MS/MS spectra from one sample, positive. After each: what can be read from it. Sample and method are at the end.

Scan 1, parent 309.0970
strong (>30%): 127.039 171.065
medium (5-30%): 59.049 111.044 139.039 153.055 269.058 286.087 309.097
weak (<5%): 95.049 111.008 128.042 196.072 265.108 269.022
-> Best ion formula, uncertain: C15H17O7+. RT = 3.7 min.
Assigned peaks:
309.097 = precursor
171.065 = C8H11O4+
153.055 = C8H9O3+
139.039 = C7H7O3+
127.039 = C6H7O3+
111.044 = C6H7O2+
111.008 = C5H3O3+
95.049 = C6H7O+
59.049 = C3H7O+

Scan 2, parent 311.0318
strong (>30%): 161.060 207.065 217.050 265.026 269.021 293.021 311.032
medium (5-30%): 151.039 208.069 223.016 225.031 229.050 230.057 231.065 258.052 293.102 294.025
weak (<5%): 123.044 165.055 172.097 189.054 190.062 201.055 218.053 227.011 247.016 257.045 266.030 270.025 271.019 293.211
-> C14H12ClO6+; most likely C14H11ClO6 as [M+H]+. No structure assigned. RT = 3.2 min.
Assigned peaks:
311.032 = precursor
293.021 = C14H10ClO5+ loss of H2O
269.021 = C12H10ClO5+ loss of C2H2O
265.026 = C13H10ClO4+ loss of CH2O2
258.052 = C14H10O5+•
257.045 = C14H9O5+ loss of H3ClO
231.065 = C13H11O4+ loss of CHClO2
230.057 = C13H10O4+•
229.050 = C13H9O4+ loss of CH3ClO2
225.031 = C11H10ClO3+ loss of C3H2O3
223.016 = C11H8ClO3+ loss of C3H4O3
217.050 = C12H9O4+ loss of C2H3ClO2
207.065 = C11H11O4+
189.054 = C11H9O3+
161.060 = C10H9O2+
151.039 = C8H7O3+
123.044 = C7H7O2+

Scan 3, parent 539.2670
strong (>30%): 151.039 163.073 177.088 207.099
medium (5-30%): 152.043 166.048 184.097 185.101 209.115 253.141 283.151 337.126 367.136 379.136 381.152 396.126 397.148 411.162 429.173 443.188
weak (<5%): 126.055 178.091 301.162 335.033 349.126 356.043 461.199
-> Ion formula C20H39N6O11+; adduct and structure open. RT = 3.4 min.
Assigned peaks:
443.188 = C17H27N6O8+ loss of C3H12O3
411.162 = C15H27N2O11+
396.126 = C13H22N3O11+
379.136 = C14H23N2O10+
253.141 = C10H17N6O2+
209.115 = C8H13N6O+
207.099 = C8H11N6O+
184.097 = C9H14NO3+
177.088 = C7H9N6+
163.073 = C6H7N6+
151.039 = C8H7O3+

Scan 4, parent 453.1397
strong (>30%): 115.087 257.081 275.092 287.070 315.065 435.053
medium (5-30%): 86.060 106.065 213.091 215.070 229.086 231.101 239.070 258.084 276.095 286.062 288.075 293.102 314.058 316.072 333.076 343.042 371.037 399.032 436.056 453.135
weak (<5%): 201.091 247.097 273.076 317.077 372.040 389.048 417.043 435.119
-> C21H25O11+; most likely C21H24O11 as [M+H]+. No structure assigned. RT = 3.8 min.
Assigned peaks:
453.135 = precursor
333.076 = C20H13O5+
293.102 = C15H17O6+
287.070 = C19H11O3+
286.062 = C19H10O3+•
275.092 = C15H15O5+
273.076 = C15H13O5+
257.081 = C15H13O4+
239.070 = C15H11O3+
231.101 = C14H15O3+
229.086 = C14H13O3+
215.070 = C13H11O3+
213.091 = C14H13O2+
201.091 = C13H13O2+

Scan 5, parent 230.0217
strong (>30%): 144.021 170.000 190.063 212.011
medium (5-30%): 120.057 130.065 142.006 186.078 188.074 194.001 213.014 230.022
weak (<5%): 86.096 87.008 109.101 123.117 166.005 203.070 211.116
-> C9H9ClNO4+; most likely C9H8ClNO4 as [M+H]+. No structure assigned. RT = 3.0 min.
Assigned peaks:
230.022 = precursor
212.011 = C9H7ClNO3+ loss of H2O
194.001 = C9H5ClNO2+ loss of 2 H2O
170.000 = C7H5ClNO2+ loss of C2H4O2
166.005 = C8H5ClNO+ loss of CH2O2 + H2O
144.021 = C6H7ClNO+ loss of C3H2O3
142.006 = C6H5ClNO+ loss of C3H4O3
Ranked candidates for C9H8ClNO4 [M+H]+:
16% 3-(5-chloro-2-hydroxyanilino)-3-oxopropanoic acid, O=C(O)CC(=O)Nc1cc(Cl)ccc1O
84% none of these

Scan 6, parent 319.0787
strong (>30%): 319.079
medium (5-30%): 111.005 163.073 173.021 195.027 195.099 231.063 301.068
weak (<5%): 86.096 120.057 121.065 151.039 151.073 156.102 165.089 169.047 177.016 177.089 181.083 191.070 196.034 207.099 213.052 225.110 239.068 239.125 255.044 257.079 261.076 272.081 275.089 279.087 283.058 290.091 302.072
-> C14H16NaO7+; most likely C14H16O7 as [M+Na]+. No structure assigned. RT = 2.8 min.
Assigned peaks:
319.079 = precursor
301.068 = C14H14NaO6+ loss of H2O
279.087 = C14H15O6+ loss of HNaO
275.089 = C13H16NaO5+ loss of CO2
257.079 = C13H14NaO4+ loss of CH2O3
239.068 = C13H12NaO3+ loss of CH4O4
231.063 = C11H12NaO4+ loss of C3H4O3
213.052 = C11H10NaO3+
195.027 = C7H8NaO5+
191.070 = C11H11O3+
177.016 = C7H6NaO4+
173.021 = C8H6NaO3+
169.047 = C6H10NaO4+
163.073 = C8H12NaO2+
151.073 = C7H12NaO2+
151.039 = C8H7O3+
111.005 = C3H4NaO3+

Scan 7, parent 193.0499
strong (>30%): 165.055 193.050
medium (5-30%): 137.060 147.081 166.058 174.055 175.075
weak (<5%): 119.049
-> Ion formula C10H9O4+; adduct and structure open. RT = 2.7 min.
Assigned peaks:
193.050 = precursor
165.055 = C9H9O3+ loss of CO
137.060 = C8H9O2+ loss of C2O2
119.049 = C8H7O+ loss of C2H2O3

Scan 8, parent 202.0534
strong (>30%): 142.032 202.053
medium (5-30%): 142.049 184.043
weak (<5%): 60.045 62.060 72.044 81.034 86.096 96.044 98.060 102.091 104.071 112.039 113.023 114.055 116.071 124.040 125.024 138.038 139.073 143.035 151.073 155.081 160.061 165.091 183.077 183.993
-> Ion C8H12NO3S+; neutral C8H11NO3S, RDBE 4; structure open. RT = 0.5 min.
Assigned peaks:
202.053 = precursor
184.043 = C8H10NO2S+ loss of H2O
142.049 = C6H8NO3+ loss of C2H4S
142.032 = C6H8NOS+ loss of C2H4O2
138.038 = C7H8NS+ loss of CH2O2 + H2O
125.024 = C6H5O3+ loss of C2H7NS
124.040 = C6H6NO2+ loss of C2H6OS
116.071 = C5H10NO2+ loss of C3H2OS
114.055 = C5H8NO2+ loss of C3H4OS
113.023 = C5H5O3+ loss of C3H7NS
112.039 = C5H6NO2+ loss of C3H6OS
102.091 = C5H12NO+ loss of C3O2S
98.060 = C5H8NO+
96.044 = C5H6NO+
86.096 = C5H12N+
81.034 = C5H5O+
62.060 = C2H8NO+
60.045 = C2H6NO+

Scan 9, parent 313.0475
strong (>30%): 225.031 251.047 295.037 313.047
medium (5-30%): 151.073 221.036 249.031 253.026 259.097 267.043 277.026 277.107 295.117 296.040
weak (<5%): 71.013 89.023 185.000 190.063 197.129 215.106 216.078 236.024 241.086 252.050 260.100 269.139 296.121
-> C14H14ClO6+; most likely C14H13ClO6 as [M+H]+. No structure assigned. RT = 3.6 min.
Assigned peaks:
313.047 = precursor
295.037 = C14H12ClO5+ loss of H2O
277.026 = C14H10ClO4+ loss of 2 H2O
267.043 = C13H12ClO4+ loss of CH2O2
253.026 = C12H10ClO4+ loss of C2H4O2
251.047 = C13H12ClO3+ loss of CH2O3
249.031 = C13H10ClO3+ loss of CH2O2 + H2O
225.031 = C11H10ClO3+ loss of C3H4O3
221.036 = C12H10ClO2+ loss of C2H4O4
185.000 = C8H6ClO3+
89.023 = C3H5O3+
71.013 = C3H3O2+

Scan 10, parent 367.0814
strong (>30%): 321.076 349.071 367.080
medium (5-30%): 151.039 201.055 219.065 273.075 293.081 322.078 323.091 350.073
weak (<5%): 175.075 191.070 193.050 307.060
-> C20H15O7+; most likely C20H14O7 as [M+H]+. No structure assigned. RT = 4.1 min.
Assigned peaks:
367.080 = precursor
349.071 = C20H13O6+ loss of H2O
323.091 = C19H15O5+ loss of CO2
321.076 = C19H13O5+ loss of CH2O2
293.081 = C18H13O4+ loss of C2H2O3
219.065 = C12H11O4+
201.055 = C12H9O3+
193.050 = C10H9O4+
151.039 = C8H7O3+

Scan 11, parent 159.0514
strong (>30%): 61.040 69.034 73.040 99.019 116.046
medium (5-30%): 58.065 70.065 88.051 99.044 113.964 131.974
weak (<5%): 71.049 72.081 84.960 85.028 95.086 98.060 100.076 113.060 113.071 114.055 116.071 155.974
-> C4H7N4O3+; most likely C4H6N4O3 as [M+H]+. No structure assigned. RT = 0.3 min.
Assigned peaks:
116.046 = C3H6N3O2+ loss of HNCO
99.019 = C3H3N2O2+ loss of CH4N2O
73.040 = C2H5N2O+ loss of C2H2N2O2
Ranked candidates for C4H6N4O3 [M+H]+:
45% Allantoin, NC(=O)NC1N=C(O)N=C1O
6% 6-amino-5-nitroso-1,3-diazinane-2,4-dione, NC1NC(=O)NC(=O)C1N=O
4% (5-hydroxy-2-oxo-1H-imidazol-3-yl)urea, NC(=O)Nn1cc(O)[nH]c1=O
45% none of these

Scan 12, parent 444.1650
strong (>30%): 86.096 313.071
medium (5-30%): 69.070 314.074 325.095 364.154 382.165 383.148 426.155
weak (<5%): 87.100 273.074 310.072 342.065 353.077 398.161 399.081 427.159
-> C23H26NO8+; most likely C23H25NO8 as [M+H]+. No structure assigned. RT = 3.8 min.
Assigned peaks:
426.155 = C23H24NO7+ loss of H2O
383.148 = C22H23O6+ loss of CH3NO2
382.165 = C22H24NO5+ loss of CH2O3
364.154 = C22H22NO4+ loss of CH4O4
313.071 = C17H13O6+
86.096 = C5H12N+
69.070 = C5H9+

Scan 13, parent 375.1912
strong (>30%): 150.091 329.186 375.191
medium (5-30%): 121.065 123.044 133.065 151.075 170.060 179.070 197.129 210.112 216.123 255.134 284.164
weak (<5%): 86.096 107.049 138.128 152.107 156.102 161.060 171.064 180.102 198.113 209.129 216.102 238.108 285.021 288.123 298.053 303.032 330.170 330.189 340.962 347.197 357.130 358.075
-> C20H27N2O5+; most likely C20H26N2O5 as [M+H]+. No structure assigned. RT = 3.9 min.
Assigned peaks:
375.191 = precursor
347.197 = C19H27N2O4+ loss of CO
330.170 = C19H24NO4+ loss of CH3NO
329.186 = C19H25N2O3+ loss of CH2O2
288.123 = C16H18NO4+ loss of C4H9NO
284.164 = C18H22NO2+ loss of C2H5NO3
255.134 = C12H19N2O4+
238.108 = C12H16NO4+
216.123 = C10H18NO4+
216.102 = C13H14NO2+
210.112 = C11H16NO3+
209.129 = C11H17N2O2+
198.113 = C10H16NO3+
197.129 = C10H17N2O2+
180.102 = C10H14NO2+
179.070 = C10H11O3+
170.060 = C11H8NO+
161.060 = C10H9O2+
156.102 = C8H14NO2+
152.107 = C9H14NO+
151.075 = C9H11O2+
150.091 = C9H12NO+
138.128 = C9H16N+
133.065 = C9H9O+
123.044 = C7H7O2+
121.065 = C8H9O+
107.049 = C7H7O+
86.096 = C5H12N+

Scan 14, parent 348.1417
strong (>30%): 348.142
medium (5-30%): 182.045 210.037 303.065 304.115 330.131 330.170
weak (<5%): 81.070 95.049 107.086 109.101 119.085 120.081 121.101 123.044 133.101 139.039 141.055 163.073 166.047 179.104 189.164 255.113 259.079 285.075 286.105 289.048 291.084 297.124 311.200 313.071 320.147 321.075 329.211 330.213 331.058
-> C16H23NNaO6+; most likely C16H23NO6 as [M+Na]+. No structure assigned. RT = 3.9 min.
Assigned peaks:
348.142 = precursor
330.131 = C16H21NNaO5+ loss of H2O
320.147 = C15H23NNaO5+ loss of CO
304.115 = C14H19NNaO5+ loss of C2H4O
291.084 = C13H16NaO6+ loss of C3H7N
286.105 = C14H17NNaO4+ loss of C2H6O2
210.037 = C7H9NNaO5+
189.164 = C14H21+
182.045 = C8H8NO4+
179.104 = C9H16NaO2+
166.047 = C6H9NNaO3+
163.073 = C8H12NaO2+
141.055 = C7H9O3+
139.039 = C7H7O3+
133.101 = C10H13+
123.044 = C7H7O2+
121.101 = C9H13+
120.081 = C8H10N+
119.085 = C9H11+
109.101 = C8H13+
107.086 = C8H11+
95.049 = C6H7O+
81.070 = C6H9+

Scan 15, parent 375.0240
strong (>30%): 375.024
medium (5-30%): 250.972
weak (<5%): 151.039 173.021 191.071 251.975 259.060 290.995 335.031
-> C16H13ClNaO7+; most likely C16H13ClO7 as [M+Na]+. No structure assigned. RT = 3.4 min.
Assigned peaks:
375.024 = precursor
335.031 = C16H12ClO6+ loss of HNaO
259.060 = C14H11O5+
250.972 = C9H5ClNaO5+
151.039 = C8H7O3+

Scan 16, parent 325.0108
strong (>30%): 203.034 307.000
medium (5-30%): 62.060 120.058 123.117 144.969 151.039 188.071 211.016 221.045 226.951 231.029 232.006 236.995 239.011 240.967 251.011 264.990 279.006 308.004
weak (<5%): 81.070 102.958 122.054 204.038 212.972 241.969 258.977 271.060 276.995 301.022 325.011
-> C14H10ClO7+; most likely C14H9ClO7 as [M+H]+. No structure assigned. RT = 3.2 min.
Assigned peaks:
325.011 = precursor
307.000 = C14H8ClO6+ loss of H2O
279.006 = C13H8ClO5+ loss of CH2O2
264.990 = C12H6ClO5+ loss of C2H4O2
251.011 = C12H8ClO4+ loss of C2H2O3
239.011 = C11H8ClO4+ loss of C3H2O3
236.995 = C11H6ClO4+ loss of C3H4O3
231.029 = C12H7O5+ loss of C2H3ClO2
221.045 = C11H9O5+
211.016 = C10H8ClO3+
203.034 = C11H7O4+
151.039 = C8H7O3+
144.969 = C5H2ClO3+
120.058 = C8H8O+•
102.958 = C3ClO2+

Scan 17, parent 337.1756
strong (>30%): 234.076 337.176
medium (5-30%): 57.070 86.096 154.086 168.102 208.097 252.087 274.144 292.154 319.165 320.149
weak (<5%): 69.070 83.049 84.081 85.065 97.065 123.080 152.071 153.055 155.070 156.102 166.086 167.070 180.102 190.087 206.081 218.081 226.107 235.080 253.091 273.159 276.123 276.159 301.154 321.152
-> C17H25N2O5+; most likely C17H24N2O5 as [M+H]+. No structure assigned. RT = 4.0 min.
Assigned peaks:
337.176 = precursor
320.149 = C17H22NO5+ loss of NH3
319.165 = C17H23N2O4+ loss of H2O
301.154 = C17H21N2O3+ loss of 2 H2O
292.154 = C16H22NO4+ loss of CH3NO
276.159 = C16H22NO3+ loss of CH3NO2
276.123 = C15H18NO4+ loss of C2H7NO
274.144 = C16H20NO3+ loss of CH5NO2
273.159 = C16H21N2O2+ loss of CH2O2 + H2O
252.087 = C12H14NO5+ loss of C5H11N
234.076 = C12H12NO4+
226.107 = C11H16NO4+
218.081 = C12H12NO3+
208.097 = C11H14NO3+
206.081 = C11H12NO3+
190.087 = C11H12NO2+
180.102 = C10H14NO2+
168.102 = C9H14NO2+
167.070 = C9H11O3+
166.086 = C9H12NO2+
156.102 = C8H14NO2+
155.070 = C8H11O3+
154.086 = C8H12NO2+
153.055 = C8H9O3+
152.071 = C8H10NO2+
123.080 = C8H11O+
97.065 = C6H9O+
86.096 = C5H12N+
85.065 = C5H9O+
84.081 = C5H10N+
83.049 = C5H7O+
69.070 = C5H9+
57.070 = C4H9+

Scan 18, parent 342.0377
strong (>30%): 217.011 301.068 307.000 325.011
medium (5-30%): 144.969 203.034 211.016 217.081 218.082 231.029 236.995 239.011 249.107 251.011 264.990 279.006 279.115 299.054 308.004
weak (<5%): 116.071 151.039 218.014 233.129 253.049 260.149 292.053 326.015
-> C14H13ClNO7+; most likely C14H9ClO7 as [M+NH4]+. No structure assigned. RT = 3.2 min.
Assigned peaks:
325.011 = C14H10ClO7+ loss of NH3
307.000 = C14H8ClO6+ loss of H2O + NH3
279.006 = C13H8ClO5+ loss of CH5NO2
264.990 = C12H6ClO5+ loss of C2H7NO2
251.011 = C12H8ClO4+ loss of C2H5NO3
239.011 = C11H8ClO4+
236.995 = C11H6ClO4+
231.029 = C12H7O5+
211.016 = C10H8ClO3+
203.034 = C11H7O4+
144.969 = C5H2ClO3+

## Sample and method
Sample origin: Alternaria
Acquired on: Q Exactive
Extract: ethyl acetate
Method: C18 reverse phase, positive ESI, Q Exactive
Time: 3 weeks
Material: fungal culture extract
Project: Chemical and Genetic Fungal Diversity
Tags: LCMS, ALTERNARIA
Repository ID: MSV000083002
